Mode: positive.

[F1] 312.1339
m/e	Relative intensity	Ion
167.0602	2
181.0759	2
185.0709	48	C11H9N2O+
194.0707	1
213.0657	32	C12H9N2O2+ loss of C5H9NO
248.1182	14	C16H14N3+ loss of CH2O2 + H2O
266.1286	100	C16H16N3O+ loss of CH2O2
312.1341	13	precursor
Annotation: Ion C17H18N3O3+, likely [M+H]+ of C17H17N3O3; structure open. Eluted at 4.4 min.
Ranked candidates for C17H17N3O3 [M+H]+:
0.31 CC(C)C(NC(=O)c1cc2c(cn1)[nH]c1ccccc12)C(=O)O
0.09 CC(C)C(NC(=O)c1nccc2c1[nH]c1ccccc12)C(=O)O (in silico)
0.60 something else

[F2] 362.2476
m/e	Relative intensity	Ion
55.0550	4
57.0706	4
69.0705	46	C5H9+
83.0861	14	C6H11+
105.0341	13	C7H5O+
105.0703	100	C8H9+
121.0646	3
146.0605	3
166.1589	3
217.2671	3
220.1122	20	C16H14N+
238.1226	7	C16H16NO+
250.1224	23	C17H16NO+
292.1441	6
303.3281	3
306.1859	13	C21H24NO+ loss of C4H8
344.1786	3
362.2476	31	precursor
Annotation: Best ion formula, uncertain: C25H32NO+. Eluted at 4.4 min.

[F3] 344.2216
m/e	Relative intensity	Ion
93.0702	3	C7H9+
105.0703	28	C8H9+
107.0498	4	C7H7O+
119.0493	9	C8H7O+
121.0651	31	C8H9O+
123.0443	15	C7H7O2+
136.1126	5	C9H14N+
138.1281	9	C9H16N+
147.0441	10	C9H7O2+
150.1277	5	C10H16N+
164.1434	7	C11H18N+
165.0548	13	C9H9O3+
180.1747	31	C12H22N+
206.1547	6	C13H20NO+
208.1334	4	C12H18NO2+
219.2222	5
302.1747	13
344.2235	100	precursor
Annotation: Ion C21H30NO3+, likely [M+H]+ of C21H29NO3; structure open. Class: Carboxylic acids and derivatives. Eluted at 4.4 min.

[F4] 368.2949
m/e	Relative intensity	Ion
69.0706	12	C5H9+
93.0706	10	C7H9+
105.0705	8	C8H9+
121.0650	100	C8H9O+
136.1123	8	C9H14N+
147.1166	5	C11H15+
175.1485	9	C13H19+
220.2063	6	C15H26N+
227.0814	29
248.2387	20	C17H30N+
249.0661	7
254.1912	12	C18H24N+
255.0756	24
256.1694	6	C17H22NO+
297.0880	5
301.1203	8
345.1106	8
368.2971	72	precursor
Annotation: Ion C25H38NO+, likely [M+H]+ of C25H37NO; structure open. Eluted at 4.5 min.

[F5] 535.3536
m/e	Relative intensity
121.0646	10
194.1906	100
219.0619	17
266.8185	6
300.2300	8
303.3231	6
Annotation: Unknown. Eluted at 4.5 min.

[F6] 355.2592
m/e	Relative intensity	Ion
57.0706	29	C4H9+
67.0549	12	C5H7+
70.0657	86	C4H8N+
71.0863	26	C5H11+
73.0475	11
81.0704	21	C6H9+
83.0860	14	C6H11+
91.0580	31
95.0860	24	C7H11+
97.1018	22	C7H13+
105.0700	14	C8H9+
109.1014	22	C8H13+
113.0713	91	C5H9N2O+
114.0553	19	C5H8NO2+
115.0867	21	C5H11N2O+
121.0651	11	C8H9O+
159.0766	100	C6H11N2O3+
285.0092	16
Annotation: Ion formula C19H35N2O4+; adduct and structure open. Class: Carboxylic acids and derivatives. Eluted at 4.6 min.

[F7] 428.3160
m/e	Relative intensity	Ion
79.0548	6	C6H7+
103.0548	19	C8H7+
105.0703	5	C8H9+
107.0496	14	C7H7O+
131.0492	17	C9H7O+
136.1126	10	C9H14N+
150.1275	7	C10H16N+
164.1435	11	C11H18N+
178.1588	10	C12H20N+
206.1905	13	C14H24N+
218.8640	5
280.2062	33	C20H26N+
284.1642	4
298.1800	5	C19H24NO2+
326.2129	5	C21H28NO2+
328.2271	60	C21H30NO2+
356.2584	100	C23H34NO2+ loss of C4H8O
428.3172	12	precursor
Annotation: Ion formula C27H42NO3+; adduct and structure open. Eluted at 4.6 min.

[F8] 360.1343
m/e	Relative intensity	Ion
69.0706	4	C5H9+
103.0551	3
105.0706	3
121.0654	4	C8H9O+
136.0620	5
154.1230	9
167.0613	6	C11H7N2+
169.0763	6	C11H9N2+
185.0711	99	C11H9N2O+
190.1209	2
213.0659	60	C12H9N2O2+
219.0658	5
223.0743	5
296.1176	9
314.1288	100	C20H16N3O+ loss of CH2O2
314.2123	7
314.2484	4
360.1353	19	precursor
Annotation: Ion formula C21H18N3O3+; adduct and structure open. Class: Carboxylic acids and derivatives. Eluted at 4.6 min.

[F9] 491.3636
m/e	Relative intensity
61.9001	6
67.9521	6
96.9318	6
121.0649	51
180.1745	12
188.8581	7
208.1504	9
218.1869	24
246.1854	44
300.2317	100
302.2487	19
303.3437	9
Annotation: Not annotated. Eluted at 4.7 min.

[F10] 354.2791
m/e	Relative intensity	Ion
69.0704	5	C5H9+
71.0499	12	C4H7O+
81.0703	7	C6H9+
91.0546	4	C7H7+
95.0858	10	C7H11+
105.0702	100	C8H9+
109.1013	10	C8H13+
121.0652	8	C8H9O+
123.1171	4	C9H15+
162.1282	11	C11H16N+
172.1121	18	C12H14N+
179.1433	5	C12H19O+
190.1227	13	C12H16NO+
202.1224	14	C13H16NO+
206.1898	6
240.1748	21	C17H22N+
303.3332	4
354.2826	34	precursor
Annotation: Ion formula C24H36NO+; adduct and structure open. Eluted at 4.7 min.

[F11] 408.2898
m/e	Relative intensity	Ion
79.0548	3	C6H7+
93.0702	1
102.0682	1
103.0546	13	C8H7+
105.0702	2	C8H9+
107.0494	11	C7H7O+
121.0650	2	C8H9O+
131.0492	9	C9H7O+
149.0592	1
190.1595	1
202.1591	1
204.1752	1
230.1893	1
260.2372	33	C18H30N+
274.1799	1
303.3139	1
362.2840	1
408.2893	100	precursor
Annotation: Ion formula C27H38NO2+; adduct and structure open. Eluted at 4.7 min.

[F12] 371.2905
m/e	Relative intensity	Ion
57.0705	48	C4H9+
69.0704	81	C5H9+
73.0653	22	C4H9O+
86.0969	39	C5H12N+
97.0652	43	C6H9O+
105.0703	14	C8H9+
109.1013	8	C8H13+
115.0754	21	C6H11O2+
121.0651	6	C8H9O+
126.1285	8	C8H16N+
132.1020	13	C6H14NO2+
140.1075	10	C8H14NO+
194.1902	16	C13H24N+
196.2059	22	C13H26N+
212.2014	6	C13H26NO+
218.0922	8
240.1958	100	C14H26NO2+
353.2816	6	C20H37N2O3+ loss of H2O
Annotation: Ion C20H39N2O4+, likely [M+H]+ of C20H38N2O4; structure open. Eluted at 4.7 min.

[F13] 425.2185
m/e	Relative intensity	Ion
68.8925	3
69.0707	4	C5H9+
105.0703	4
121.0652	5	C8H9O+
148.1125	4
185.0707	30	C11H9N2O+
212.0819	10	C12H10N3O+
213.0442	4
213.0658	32	C12H9N2O2+
219.0611	5
219.0865	7
248.1171	6
248.2366	4
260.2363	18
266.1287	75	C16H16N3O+
280.1444	100	C17H18N3O+
294.1229	5
308.1385	10
Annotation: Ion C23H29N4O4+, likely [M+H]+ of C23H28N4O4; structure open. Class: Carboxylic acids and derivatives. Eluted at 4.7 min.
Ranked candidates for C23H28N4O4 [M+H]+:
0.21 CC(C)CC(NC(=O)c1cc2c(cn1)[nH]c1ccccc12)C(=O)NC(C(=O)O)C(C)C
0.19 CCC(C)C(NC(=O)c1cc2c(cn1)[nH]c1ccccc12)C(=O)NC(C(=O)O)C(C)C
0.60 something else

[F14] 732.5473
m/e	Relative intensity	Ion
57.0342	11	C3H5O+
59.0498	100	C3H7O+
63.9347	2
74.0970	3
99.0811	6	C6H11O+
111.1219	2
115.0756	3
117.0912	27	C6H13O2+
148.0880	3
175.1329	4	C9H19O3+
303.3314	6
570.2064	3
Annotation: [M+NH4]+ of C36H74O13: PPG (12), CC(O)COC(C)COC(C)COC(C)COC(C)COC(C)COC(C)COC(C)COC(C)COC(C)COC(C)COC(C)CO. Class: Organooxygen compounds. Eluted at 4.7 min.
Ranked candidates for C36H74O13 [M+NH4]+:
0.94 PPG (12), CC(O)COC(C)COC(C)COC(C)COC(C)COC(C)COC(C)COC(C)COC(C)COC(C)COC(C)COC(C)CO
0.06 something else

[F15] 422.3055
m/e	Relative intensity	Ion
57.0875	1
79.0548	4	C6H7+
103.0546	12	C8H7+
105.0700	3	C8H9+
107.0493	11	C7H7O+
121.0654	3	C8H9O+
131.0495	9	C9H7O+
131.0590	2
174.1273	2	C12H16N+
217.9478	9
274.2530	31	C19H32N+
378.9242	2
392.0443	2
422.3050	100	precursor
Annotation: Best ion formula, uncertain: C28H40NO2+. Eluted at 4.8 min.

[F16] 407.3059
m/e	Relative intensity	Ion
91.0545	4	C7H7+
93.0702	4	C7H9+
105.0704	5	C8H9+
121.0651	55	C8H9O+
130.0655	6	C9H8N+
137.0593	2
157.0764	3	C10H9N2+
161.1077	6	C10H13N2+
201.7649	2
227.1550	3	C15H19N2+
248.0642	3
281.1663	3	C18H21N2O+
287.2481	49	C19H31N2+
303.3224	3
407.3072	100	precursor
Annotation: Ion C27H39N2O+; neutral C27H38N2O, RDBE 10; structure open. Eluted at 4.8 min.

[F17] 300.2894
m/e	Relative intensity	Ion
57.0706	13	C4H9+
58.0658	33	C3H8N+
71.0861	9	C5H11+
75.0699	1
75.0754	1
85.1017	5	C6H13+
102.0554	1
104.0709	38	C4H10NO2+
121.0649	2
180.1748	1
300.2895	100	precursor
Annotation: Ion formula C18H38NO2+; adduct and structure open. Eluted at 4.8 min.
Ranked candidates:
0.06 laurcetium, CCCCCCCCCCCC[N+](C)(C)CC(=O)OCC as [M]+
0.04 carboxymethyl-dimethyl-tetradecylazanium, CCCCCCCCCCCCCC[N+](C)(C)CC(=O)O as [M+H]+
0.90 something else

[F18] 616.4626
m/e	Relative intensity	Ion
55.0553	2	C4H7+
57.0705	34	C4H9+
69.0708	2	C5H9+
71.0861	38	C5H11+
73.0653	7	C4H9O+
83.0860	10	C6H11+
85.1016	45	C6H13+
87.0444	10	C4H7O2+
89.0601	100	C4H9O2+
99.1177	3	C7H15+
107.0712	2	C4H11O3+
117.0913	7	C6H13O2+
121.0652	2
131.0708	2	C6H11O3+
133.0859	44	C6H13O3+
141.1645	4
177.1117	10	C8H17O4+
303.3299	4
Annotation: Level 3: related to the [M+NH4]+ ion of Polidocanol, CCCCCCCCCCCCOCCOCCOCCOCCOCCOCCOCCOCCOCCO, with +O (+15.9949 Da). 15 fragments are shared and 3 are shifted. Ion C30H66NO11+, neutral C30H62O11. Most simply an extra oxygen (hydroxylated or oxidized form), position undetermined. The scaffold is a hypothesis. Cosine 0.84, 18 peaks. Eluted at 4.9 min.

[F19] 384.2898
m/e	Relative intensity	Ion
57.0706	5	C4H9+
69.0705	7	C5H9+
103.0548	6	C8H7+
107.0494	5	C7H7O+
131.0493	10	C9H7O+
178.1592	5	C12H20N+
192.1747	10	C13H22N+
206.1906	11	C14H24N+
219.2107	7	C16H27+
234.2213	5	C16H28N+
240.1747	6	C17H22N+
284.1643	8	C18H22NO2+
286.1805	18	C18H24NO2+ loss of C7H14
298.1799	11
312.1956	8
326.2113	10
354.2424	8
384.2897	100	precursor
Annotation: Ion formula C25H38NO2+; adduct and structure open. Eluted at 5.0 min.

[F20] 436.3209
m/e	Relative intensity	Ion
57.0707	1	C4H9+
69.0704	2	C5H9+
79.0547	5	C6H7+
87.0807	2	C5H11O+
103.0547	13	C8H7+
105.0703	2	C8H9+
107.0495	10	C7H7O+
121.0653	2	C8H9O+
131.0491	11	C9H7O+
131.9795	1
216.1758	1	C15H22N+
288.2686	31	C20H34N+
302.2142	2
303.3072	2
303.3487	3
336.2004	1
344.0811	1
436.3209	100	precursor
Annotation: Ion formula C29H42NO2+; adduct and structure open. Eluted at 5.0 min.

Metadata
Sample origin: Staphylococcus
MS platform: Q Exactive HF
Preparation in this study: Butanol extraction of culture supernatant; LC-MS/MS on Q Exactive HF.
Run details: medium: BHI
Dataset: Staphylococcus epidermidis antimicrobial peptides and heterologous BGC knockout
